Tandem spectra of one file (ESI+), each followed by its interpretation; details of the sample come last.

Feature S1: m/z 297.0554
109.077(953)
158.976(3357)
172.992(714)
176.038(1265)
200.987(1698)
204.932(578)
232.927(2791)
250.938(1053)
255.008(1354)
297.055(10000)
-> imazalil, C=CCOC(Cn1ccnc1)c1ccc(Cl)cc1Cl or a close isomer (C14H14Cl2N2O, [M+H]+). Likely class: Benzene and substituted derivatives. RT 0.5 min.
Structure candidates for C14H14Cl2N2O [M+H]+, most likely first: imazalil, C=CCOC(Cn1ccnc1)c1ccc(Cl)cc1Cl 0.44 | something else 0.56
Peak formulas, by exact mass: m/z 109.077 C6H9N2+ | m/z 158.976 C7H5Cl2+ | m/z 172.992 C8H7Cl2+ | m/z 176.038 C11H9Cl+• | m/z 200.987 C9H7Cl2O+ | m/z 297.055 C14H15Cl2N2O+ precursor

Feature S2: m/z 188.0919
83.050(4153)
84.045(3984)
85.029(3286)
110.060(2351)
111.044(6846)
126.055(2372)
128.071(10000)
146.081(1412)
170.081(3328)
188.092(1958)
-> Composition C8H14NO4+; not identified further. Likely class: Organooxygen compounds. RT 0.7 min.
Peak formulas, by exact mass: m/z 83.050 C5H7O+ | m/z 84.045 C4H6NO+ | m/z 85.029 C4H5O2+ | m/z 110.060 C6H8NO+ | m/z 111.044 C6H7O2+ | m/z 126.055 C6H8NO2+ | m/z 128.071 C6H10NO2+ | m/z 146.081 C6H12NO3+ | m/z 170.081 C8H12NO3+ | m/z 188.092 C8H14NO4+ precursor

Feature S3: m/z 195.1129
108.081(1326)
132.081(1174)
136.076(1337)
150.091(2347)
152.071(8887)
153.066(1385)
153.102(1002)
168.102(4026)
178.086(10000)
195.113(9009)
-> Composition C10H15N2O2+; not identified further. RT 0.8 min.
Peak formulas, by exact mass: m/z 108.081 C7H10N+ | m/z 132.081 C9H10N+ | m/z 136.076 C8H10NO+ | m/z 150.091 C9H12NO+ | m/z 152.071 C8H10NO2+ | m/z 153.066 C7H9N2O2+ | m/z 153.102 C8H13N2O+ | m/z 168.102 C9H14NO2+ | m/z 178.086 C10H12NO2+ | m/z 195.113 C10H15N2O2+ precursor

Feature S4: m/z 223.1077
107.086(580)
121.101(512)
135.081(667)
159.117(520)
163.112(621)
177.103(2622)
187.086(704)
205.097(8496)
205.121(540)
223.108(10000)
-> Likely formula C11H14N2O3 ([M+H]+, ion C11H15N2O3+). RT 0.9 min.
Peak formulas, by exact mass: m/z 107.086 C8H11+ | m/z 177.103 C10H13N2O+ | m/z 187.086 C11H11N2O+ | m/z 205.097 C11H13N2O2+ | m/z 223.108 C11H15N2O3+ precursor

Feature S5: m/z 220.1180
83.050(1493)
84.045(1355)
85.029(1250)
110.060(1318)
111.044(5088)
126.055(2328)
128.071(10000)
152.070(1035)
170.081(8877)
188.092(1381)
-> Likely formula C9H17NO5 ([M+H]+, ion C9H18NO5+). Likely class: Organooxygen compounds. RT 1.0 min.
Peak formulas, by exact mass: m/z 83.050 C5H7O+ | m/z 84.045 C4H6NO+ | m/z 85.029 C4H5O2+ | m/z 110.060 C6H8NO+ | m/z 111.044 C6H7O2+ | m/z 126.055 C6H8NO2+ | m/z 128.071 C6H10NO2+ | m/z 152.070 C8H10NO2+ | m/z 170.081 C8H12NO3+ | m/z 188.092 C8H14NO4+

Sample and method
Source given for the study: environmental samples
Instrument: Q Exactive
Preparation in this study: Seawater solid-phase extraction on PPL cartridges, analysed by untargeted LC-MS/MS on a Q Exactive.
Extract: PPL solid-phase extraction
Material: coastal sea water DOM
Title: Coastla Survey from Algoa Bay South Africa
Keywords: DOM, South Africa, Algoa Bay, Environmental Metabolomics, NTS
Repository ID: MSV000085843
